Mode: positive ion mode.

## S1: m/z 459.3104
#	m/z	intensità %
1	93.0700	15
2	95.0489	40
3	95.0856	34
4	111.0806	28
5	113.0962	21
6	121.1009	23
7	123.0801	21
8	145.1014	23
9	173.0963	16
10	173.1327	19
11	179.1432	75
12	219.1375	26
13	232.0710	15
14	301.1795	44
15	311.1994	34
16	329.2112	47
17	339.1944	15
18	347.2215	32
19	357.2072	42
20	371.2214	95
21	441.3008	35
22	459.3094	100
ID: The ion is C28H43O5+. Estimated probability 1.00. Observed at 1.7 min.
Peak formulas, by exact mass: 93.0700 C7H9+ | 95.0489 C6H7O+ | 95.0856 C7H11+ | 111.0806 C7H11O+ | 113.0962 C7H13O+ | 121.1009 C9H13+ | 123.0801 C8H11O+ | 145.1014 C11H13+ | 173.0963 C12H13O+ | 173.1327 C13H17+ | 179.1432 C12H19O+ | 219.1375 C14H19O2+ | 301.1795 C19H25O3+ | 311.1994 C21H27O2+ | 329.2112 C21H29O3+ | 347.2215 C21H31O4+ | 357.2072 C22H29O4+ | 371.2214 C23H31O4+ (C5H12O lost) | 441.3008 C28H41O4+ (H2O lost) | 459.3094 precursor

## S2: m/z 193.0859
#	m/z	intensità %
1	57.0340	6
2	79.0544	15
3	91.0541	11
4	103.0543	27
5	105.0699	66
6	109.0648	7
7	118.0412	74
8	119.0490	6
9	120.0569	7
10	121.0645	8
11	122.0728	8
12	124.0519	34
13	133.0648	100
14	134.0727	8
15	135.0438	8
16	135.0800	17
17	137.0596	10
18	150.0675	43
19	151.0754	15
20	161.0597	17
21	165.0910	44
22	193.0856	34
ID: The ion is C11H13O3+. Estimated probability 1.00. Observed at 10.2 min.
Peak formulas, by exact mass: 57.0340 C3H5O+ | 79.0544 C6H7+ | 91.0541 C7H7+ | 103.0543 C8H7+ (C3H6O3 lost) | 105.0699 C8H9+ (C3H4O3 lost) | 109.0648 C7H9O+ (C4H4O2 lost) | 118.0412 C8H6O+• | 119.0490 C8H7O+ (C3H6O2 lost) | 121.0645 C8H9O+ (C3H4O2 lost) | 124.0519 C7H8O2+• | 133.0648 C9H9O+ (C2H4O2 lost) | 135.0438 C8H7O2+ (C3H6O lost) | 135.0800 C9H11O+ (C2H2O2 lost) | 137.0596 C8H9O2+ (C3H4O lost) | 150.0675 C9H10O2+• | 151.0754 C9H11O2+ (C2H2O lost) | 161.0597 C10H9O2+ (CH4O lost) | 165.0910 C10H13O2+ (CO lost) | 193.0856 precursor

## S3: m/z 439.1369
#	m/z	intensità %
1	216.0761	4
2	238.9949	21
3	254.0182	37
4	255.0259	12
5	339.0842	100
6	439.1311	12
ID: C22H24NaO8+; most likely C22H24O8 as [M+Na]+. No structure assigned. Class: Coumarins and derivatives. Estimated probability 0.99. Observed at 9.9 min.
Peak formulas, by exact mass: 254.0182 C12H7NaO5+• | 255.0259 C12H8NaO5+ | 339.0842 C17H16NaO6+ | 439.1311 precursor
Ranked candidates for C22H24O8 [M+Na]+: CC=C(C)C(=O)OC(COc1c2occc2c(OC)c2ccc(=O)oc12)C(C)(C)O 19% | CC=C(C)C(=O)OC(C)(C)C(O)COc1c2occc2c(OC)c2ccc(=O)oc12 (in silico) 4% | not listed 77%

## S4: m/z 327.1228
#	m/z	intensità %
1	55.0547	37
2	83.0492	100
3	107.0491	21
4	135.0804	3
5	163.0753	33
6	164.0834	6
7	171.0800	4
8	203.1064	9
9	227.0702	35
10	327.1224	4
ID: The ion is C19H19O5+. Estimated probability 0.99. Observed at 8.7 min.
Peak formulas, by exact mass: 55.0547 C4H7+ | 83.0492 C5H7O+ | 107.0491 C7H7O+ | 163.0753 C10H11O2+ | 203.1064 C13H15O2+ | 227.0702 C14H11O3+ | 327.1224 precursor

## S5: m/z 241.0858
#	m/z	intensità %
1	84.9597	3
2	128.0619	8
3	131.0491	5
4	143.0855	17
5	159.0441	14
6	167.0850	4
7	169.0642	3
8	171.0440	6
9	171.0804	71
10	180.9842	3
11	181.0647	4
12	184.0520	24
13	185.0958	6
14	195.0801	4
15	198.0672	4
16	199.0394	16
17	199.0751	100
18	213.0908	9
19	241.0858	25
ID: The ion is C15H13O3+. Estimated probability 0.99. Observed at 8.5 min.
Peak formulas, by exact mass: 131.0491 C9H7O+ | 143.0855 C11H11+ (C4H2O3 lost) | 159.0441 C10H7O2+ (C5H6O lost) | 171.0440 C11H7O2+ (C4H6O lost) | 171.0804 C12H11O+ (C3H2O2 lost) | 181.0647 C13H9O+ (C2H4O2 lost) | 184.0520 C12H8O2+• | 185.0958 C13H13O+ (C2O2 lost) | 195.0801 C14H11O+ (CH2O2 lost) | 199.0394 C12H7O3+ (C3H6 lost) | 199.0751 C13H11O2+ (C2H2O lost) | 213.0908 C14H13O2+ (CO lost) | 241.0858 precursor

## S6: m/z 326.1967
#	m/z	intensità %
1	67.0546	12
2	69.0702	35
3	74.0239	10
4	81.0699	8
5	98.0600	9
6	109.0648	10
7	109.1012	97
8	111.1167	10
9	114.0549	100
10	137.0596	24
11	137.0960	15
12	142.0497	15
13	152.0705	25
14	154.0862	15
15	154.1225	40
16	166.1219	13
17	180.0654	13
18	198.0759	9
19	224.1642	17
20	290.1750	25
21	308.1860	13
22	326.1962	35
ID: The ion is C17H28NO5+. Estimated probability 1.00. Observed at 2.6 min.
Peak formulas, by exact mass: 67.0546 C5H7+ | 69.0702 C5H9+ | 74.0239 C2H4NO2+ | 81.0699 C6H9+ | 98.0600 C5H8NO+ | 109.0648 C7H9O+ | 109.1012 C8H13+ | 111.1167 C8H15+ | 114.0549 C5H8NO2+ | 137.0596 C8H9O2+ | 137.0960 C9H13O+ | 142.0497 C6H8NO3+ | 152.0705 C8H10NO2+ | 154.0862 C8H12NO2+ | 154.1225 C9H16NO+ | 166.1219 C10H16NO+ | 180.0654 C9H10NO3+ | 198.0759 C9H12NO4+ | 224.1642 C13H22NO2+ | 290.1750 C17H24NO3+ (2 H2O lost) | 308.1860 C17H26NO4+ (H2O lost) | 326.1962 precursor

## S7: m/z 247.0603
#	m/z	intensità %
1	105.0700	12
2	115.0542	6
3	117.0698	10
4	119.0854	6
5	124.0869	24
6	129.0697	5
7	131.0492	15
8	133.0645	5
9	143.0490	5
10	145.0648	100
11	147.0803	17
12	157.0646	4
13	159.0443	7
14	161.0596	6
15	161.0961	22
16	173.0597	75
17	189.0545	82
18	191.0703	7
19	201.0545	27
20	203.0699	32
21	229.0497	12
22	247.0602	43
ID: C13H11O5+; most likely C13H10O5 as [M+H]+. No structure assigned. Estimated probability 0.83. Observed at 3.8 min.
Peak formulas, by exact mass: 115.0542 C9H7+ | 117.0698 C9H9+ | 129.0697 C10H9+ | 131.0492 C9H7O+ | 133.0645 C9H9O+ | 143.0490 C10H7O+ | 145.0648 C10H9O+ | 147.0803 C10H11O+ (C3O4 lost) | 157.0646 C11H9O+ (C2H2O4 lost) | 159.0443 C10H7O2+ (C3H4O3 lost) | 161.0596 C10H9O2+ (C3H2O3 lost) | 173.0597 C11H9O2+ (C2H2O3 lost) | 189.0545 C11H9O3+ (C2H2O2 lost) | 191.0703 C11H11O3+ (C2O2 lost) | 201.0545 C12H9O3+ (CH2O2 lost) | 203.0699 C12H11O3+ (CO2 lost) | 229.0497 C13H9O4+ (H2O lost) | 247.0602 precursor
Ranked candidates for C13H10O5 [M+H]+: O=C1OCC2C(=O)c3cc4c(cc3CC12)OCO4 13% | O=C1OCC2C3OC(c4cc5c(cc43)OCO5)C12 13% | not listed 74%

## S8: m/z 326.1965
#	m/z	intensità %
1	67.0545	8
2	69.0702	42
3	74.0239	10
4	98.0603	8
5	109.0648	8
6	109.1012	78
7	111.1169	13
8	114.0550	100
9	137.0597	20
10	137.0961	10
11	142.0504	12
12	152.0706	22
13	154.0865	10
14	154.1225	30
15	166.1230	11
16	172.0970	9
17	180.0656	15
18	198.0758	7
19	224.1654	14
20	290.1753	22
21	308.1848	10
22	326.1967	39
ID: The ion is C17H28NO5+. Estimated probability 1.00. Observed at 3.1 min.
Peak formulas, by exact mass: 67.0545 C5H7+ | 69.0702 C5H9+ | 74.0239 C2H4NO2+ | 98.0603 C5H8NO+ | 109.0648 C7H9O+ | 109.1012 C8H13+ | 111.1169 C8H15+ | 114.0550 C5H8NO2+ | 137.0597 C8H9O2+ | 137.0961 C9H13O+ | 142.0504 C6H8NO3+ | 152.0706 C8H10NO2+ | 154.0865 C8H12NO2+ | 154.1225 C9H16NO+ | 166.1230 C10H16NO+ | 172.0970 C8H14NO3+ | 180.0656 C9H10NO3+ | 198.0758 C9H12NO4+ | 224.1654 C13H22NO2+ | 290.1753 C17H24NO3+ (2 H2O lost) | 308.1848 C17H26NO4+ (H2O lost) | 326.1967 precursor

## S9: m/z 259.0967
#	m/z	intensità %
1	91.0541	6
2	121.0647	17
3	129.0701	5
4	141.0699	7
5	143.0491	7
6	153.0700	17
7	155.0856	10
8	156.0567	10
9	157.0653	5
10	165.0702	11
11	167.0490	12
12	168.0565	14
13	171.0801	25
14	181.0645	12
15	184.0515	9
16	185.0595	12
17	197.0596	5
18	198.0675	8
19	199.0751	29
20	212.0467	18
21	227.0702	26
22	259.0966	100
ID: The ion is C15H15O4+. Estimated probability 1.00. Observed at 9.4 min.
Peak formulas, by exact mass: 91.0541 C7H7+ | 121.0647 C8H9O+ | 129.0701 C10H9+ | 141.0699 C11H9+ | 143.0491 C10H7O+ | 153.0700 C12H9+ | 155.0856 C12H11+ | 156.0567 C11H8O+• | 157.0653 C11H9O+ | 165.0702 C13H9+ (C2H6O4 lost) | 167.0490 C12H7O+ (C3H8O3 lost) | 168.0565 C12H8O+• | 171.0801 C12H11O+ (C3H4O3 lost) | 181.0645 C13H9O+ (C2H6O3 lost) | 184.0515 C12H8O2+• | 185.0595 C12H9O2+ (C3H6O2 lost) | 197.0596 C13H9O2+ (C2H6O2 lost) | 198.0675 C13H10O2+• | 199.0751 C13H11O2+ (C2H4O2 lost) | 212.0467 C13H8O3+• | 227.0702 C14H11O3+ (CH4O lost) | 259.0966 precursor

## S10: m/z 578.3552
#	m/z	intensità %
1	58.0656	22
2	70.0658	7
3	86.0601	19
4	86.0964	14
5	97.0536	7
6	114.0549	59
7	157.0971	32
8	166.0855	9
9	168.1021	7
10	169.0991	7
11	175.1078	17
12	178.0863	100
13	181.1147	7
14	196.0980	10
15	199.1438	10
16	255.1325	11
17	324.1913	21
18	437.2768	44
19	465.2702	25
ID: [M+H]+, C29H47N5O7, C=CCC1OC(=O)CCNC(=O)C(C)N(C)C(=O)C(C(C)C)N(C)C(=O)C(C(C)CC)NC(=O)C2CCCN2C1=O, destruxin A [level 2] No standard was run, so an isomer is possible. Observed at 7.0 min.
Peak formulas, by exact mass: 58.0656 C3H8N+ | 70.0658 C4H8N+ | 86.0601 C4H8NO+ | 86.0964 C5H12N+ | 114.0549 C5H8NO2+ | 157.0971 C7H13N2O2+ | 166.0855 C9H12NO2+ | 168.1021 C9H14NO2+ | 175.1078 C7H15N2O3+ | 178.0863 C10H12NO2+ | 199.1438 C10H19N2O2+ | 255.1325 C10H17N5O3+• | 324.1913 C16H26N3O4+ | 437.2768 C22H37N4O5+ | 465.2702 C23H37N4O6+

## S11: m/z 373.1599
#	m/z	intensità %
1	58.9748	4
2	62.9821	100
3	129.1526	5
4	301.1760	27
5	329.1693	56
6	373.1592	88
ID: Unassigned. Observed at 9.7 min.

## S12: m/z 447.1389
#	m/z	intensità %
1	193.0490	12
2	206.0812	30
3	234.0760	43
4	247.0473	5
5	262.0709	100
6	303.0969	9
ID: Trichodermamide C, C21H22N2O9, [M+H]+, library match (level 2). SMILES COc1ccc2cc(N(C)C(=O)C3=NOC4C(O)C=CC(O)C4(O)C3)c(=O)oc2c1OC Regioisomers cannot be ruled out by MS2. Observed at 1.4 min.
Peak formulas, by exact mass: 193.0490 C10H9O4+ | 206.0812 C11H12NO3+ | 234.0760 C12H12NO4+ (piece *N(C)c1cc2ccc(OC)c(OC)c2oc1=O) | 262.0709 C13H12NO5+ (piece *C(=O)N(C)c1cc2ccc(OC)c(OC)c2oc1=O) | 303.0969 C15H15N2O5+

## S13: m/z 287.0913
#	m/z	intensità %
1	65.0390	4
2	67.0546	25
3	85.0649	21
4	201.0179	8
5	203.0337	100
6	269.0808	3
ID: C16H15O5+; most likely C16H14O5 as [M+H]+. No structure assigned. Estimated probability 0.96. Observed at 9.5 min.
Peak formulas, by exact mass: 65.0390 C5H5+ | 67.0546 C5H7+ | 85.0649 C5H9O+ | 203.0337 C11H7O4+ (C5H8O lost)
Ranked candidates: Heraclenin, CC1(C)OC1COc1c2occc2cc2ccc(=O)oc12 as [M+H]+ 27% | HY-N3480, C=C(C)C(O)COc1c2occc2cc2ccc(=O)oc12 as [M+H]+ 7% | Heraclenol, CC(C)(O)C(O)COc1c2occc2cc2ccc(=O)oc12 as [M+H-H2O]+ 5% | not listed 61%

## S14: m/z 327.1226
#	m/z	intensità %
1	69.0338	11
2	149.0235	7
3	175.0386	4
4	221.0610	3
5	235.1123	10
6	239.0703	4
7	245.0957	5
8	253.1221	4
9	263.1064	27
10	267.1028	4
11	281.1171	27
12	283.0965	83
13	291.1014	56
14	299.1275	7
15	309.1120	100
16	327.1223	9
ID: The ion is C19H19O5+. Estimated probability 1.00. Observed at 1.3 min.
Peak formulas, by exact mass: 69.0338 C4H5O+ | 149.0235 C8H5O3+ | 175.0386 C10H7O3+ | 235.1123 C17H15O+ (C2H4O4 lost) | 239.0703 C15H11O3+ (C4H8O2 lost) | 245.0957 C18H13O+ (CH6O4 lost) | 253.1221 C17H17O2+ (C2H2O3 lost) | 263.1064 C18H15O2+ (CH2O2 + H2O lost) | 281.1171 C18H17O3+ (CH2O2 lost) | 283.0965 C17H15O4+ (C2H4O lost) | 291.1014 C19H15O3+ (2 H2O lost) | 299.1275 C18H19O4+ (CO lost) | 309.1120 C19H17O4+ (H2O lost) | 327.1223 precursor
Ranked candidates: CC1CC(=O)C2=C(C1)CC(O)C1(O)C2C(=O)c2cccc(O)c2C1O as [M+H-H2O]+ 27% | Cangumycin B, CC1CC(=O)C2=C(C=CC3(O)C2C(=O)c2cccc(O)c2C3O)C1 as [M+H]+ 8% | Cangumycin C, CC1CC(=O)C2=C(CCC34OC23C(=O)c2cccc(O)c2C4O)C1 as [M+H]+ 7% | not listed 58%

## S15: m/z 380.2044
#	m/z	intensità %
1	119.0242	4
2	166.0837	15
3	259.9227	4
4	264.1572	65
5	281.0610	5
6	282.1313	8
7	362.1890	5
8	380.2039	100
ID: C18H31NNaO6+; most likely C18H31NO6 as [M+Na]+. No structure assigned. Estimated probability 0.95. Observed at 4.2 min.
Peak formulas, by exact mass: 166.0837 C7H13NNaO2+ | 264.1572 C13H23NNaO3+ | 282.1313 C12H21NNaO5+ (C6H10O lost) | 380.2039 precursor
Ranked candidates for C18H31NO6 [M+Na]+: CCC=C(C)C(O)C(C)C(=O)NCC(=O)C(C)C(O)C(C)C(=O)OC 19% | not listed 81%

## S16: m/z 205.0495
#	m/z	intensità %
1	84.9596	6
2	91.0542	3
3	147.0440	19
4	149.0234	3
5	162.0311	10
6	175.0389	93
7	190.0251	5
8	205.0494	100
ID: The ion is C11H9O4+. Estimated probability 1.00. Observed at 1.2 min.
Peak formulas, by exact mass: 147.0440 C9H7O2+ (C2H2O2 lost) | 162.0311 C9H6O3+• | 175.0389 C10H7O3+ (CH2O lost) | 205.0494 precursor

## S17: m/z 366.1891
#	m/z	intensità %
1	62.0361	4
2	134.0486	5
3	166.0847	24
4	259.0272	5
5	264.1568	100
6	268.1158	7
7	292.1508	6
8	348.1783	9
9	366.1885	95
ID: Tentative: 3-hydroxy-6-[[(E)-3-hydroxy-2,4-dimethylhept-4-enoyl]amino]-2,4-dimethyl-5-oxohexanoic acid (C17H29NO6, [M+Na]+), CCC=C(C)C(O)C(C)C(=O)NCC(=O)C(C)C(O)C(C)C(=O)O, or a close isomer. Observed at 2.6 min.
Peak formulas, by exact mass: 166.0847 C7H13NNaO2+ | 264.1568 C13H23NNaO3+ | 268.1158 C11H19NNaO5+ (C6H10O lost) | 292.1508 C14H23NNaO4+ (C3H6O2 lost) | 348.1783 C17H27NNaO5+ (H2O lost) | 366.1885 precursor

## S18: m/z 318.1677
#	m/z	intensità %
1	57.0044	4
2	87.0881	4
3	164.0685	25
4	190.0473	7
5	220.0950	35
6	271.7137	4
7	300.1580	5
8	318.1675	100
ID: C16H25NNaO4+; most likely C16H25NO4 as [M+Na]+. No structure assigned. Estimated probability 0.94. Observed at 4.9 min.
Peak formulas, by exact mass: 164.0685 C7H11NNaO2+ | 190.0473 C8H9NNaO3+ | 220.0950 C10H15NNaO3+ (C6H10O lost) | 300.1580 C16H23NNaO3+ (H2O lost) | 318.1675 precursor

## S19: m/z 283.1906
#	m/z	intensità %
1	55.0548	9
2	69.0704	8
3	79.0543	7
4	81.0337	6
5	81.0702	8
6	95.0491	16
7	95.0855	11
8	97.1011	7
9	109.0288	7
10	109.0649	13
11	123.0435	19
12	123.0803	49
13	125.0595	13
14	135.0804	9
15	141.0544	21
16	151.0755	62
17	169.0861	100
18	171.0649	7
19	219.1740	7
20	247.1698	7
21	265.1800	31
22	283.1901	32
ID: The ion is C16H27O4+. Estimated probability 1.00. Observed at 5.1 min.
Peak formulas, by exact mass: 55.0548 C4H7+ | 69.0704 C5H9+ | 79.0543 C6H7+ | 81.0337 C5H5O+ | 81.0702 C6H9+ | 95.0491 C6H7O+ | 95.0855 C7H11+ | 97.1011 C7H13+ | 109.0288 C6H5O2+ | 109.0649 C7H9O+ | 123.0435 C7H7O2+ | 123.0803 C8H11O+ | 125.0595 C7H9O2+ | 135.0804 C9H11O+ | 141.0544 C7H9O3+ | 151.0755 C9H11O2+ | 169.0861 C9H13O3+ | 171.0649 C8H11O4+ | 219.1740 C15H23O+ (CH2O2 + H2O lost) | 247.1698 C16H23O2+ (2 H2O lost) | 265.1800 C16H25O3+ (H2O lost) | 283.1901 precursor

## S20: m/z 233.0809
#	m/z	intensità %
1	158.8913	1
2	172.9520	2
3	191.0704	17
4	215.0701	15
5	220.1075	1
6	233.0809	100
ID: C13H13O4+; most likely C13H12O4 as [M+H]+. No structure assigned. Estimated probability 0.87. Observed at 1.5 min.
Peak formulas, by exact mass: 191.0704 C11H11O3+ (C2H2O lost) | 215.0701 C13H11O3+ (H2O lost) | 233.0809 precursor
Ranked candidates for C13H12O4 [M+H]+: Cassiachromone, CC(=O)Cc1cc(O)cc2oc(C)cc(=O)c12 23% | 1-(1,6,8-trihydroxy-3-methylnaphthalen-2-yl)ethan-1-one, CC(=O)c1c(C)cc2cc(O)cc(O)c2c1O 7% | Benzofuran, 2,5-diacetyl-6-methoxy-, COc1cc2oc(C(C)=O)cc2cc1C(C)=O 4% | not listed 66%

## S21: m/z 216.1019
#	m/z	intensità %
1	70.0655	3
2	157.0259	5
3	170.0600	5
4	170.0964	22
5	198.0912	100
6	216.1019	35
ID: C13H14NO2+; most likely C13H13NO2 as [M+H]+. No structure assigned. Estimated probability 0.99. Observed at 4.9 min.
Peak formulas, by exact mass: 170.0600 C11H8NO+ (C2H6O lost) | 170.0964 C12H12N+ (CH2O2 lost) | 198.0912 C13H12NO+ (H2O lost) | 216.1019 precursor

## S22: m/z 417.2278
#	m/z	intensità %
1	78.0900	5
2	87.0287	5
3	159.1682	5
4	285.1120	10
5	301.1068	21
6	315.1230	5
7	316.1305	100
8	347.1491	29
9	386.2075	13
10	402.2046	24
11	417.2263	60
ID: Level 2: schisandrin A | C24H32O6 | [M+H]+ | COc1cc2c(c(OC)c1OC)-c1c(cc(OC)c(OC)c1OC)CC(C)C(C)C2 Regioisomers cannot be ruled out by MS2. Observed at 13.6 min.
Peak formulas, by exact mass: 285.1120 C17H17O4+ | 301.1068 C17H17O5+ | 315.1230 C18H19O5+ | 316.1305 C18H20O5+• | 347.1491 C19H23O6+ (C5H10 lost) | 386.2075 C23H30O5+• | 402.2046 C23H30O6+• | 417.2263 precursor

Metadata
Mass spectrometer: Q Exactive
Preparation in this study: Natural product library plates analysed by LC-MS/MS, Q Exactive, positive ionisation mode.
Method: Q Exactive, positive mode
Material: natural product library plate
Study: NIH NPAC ACONN Natural Products - Q-Exactive - Positive
Keywords: Natural Products
Accession: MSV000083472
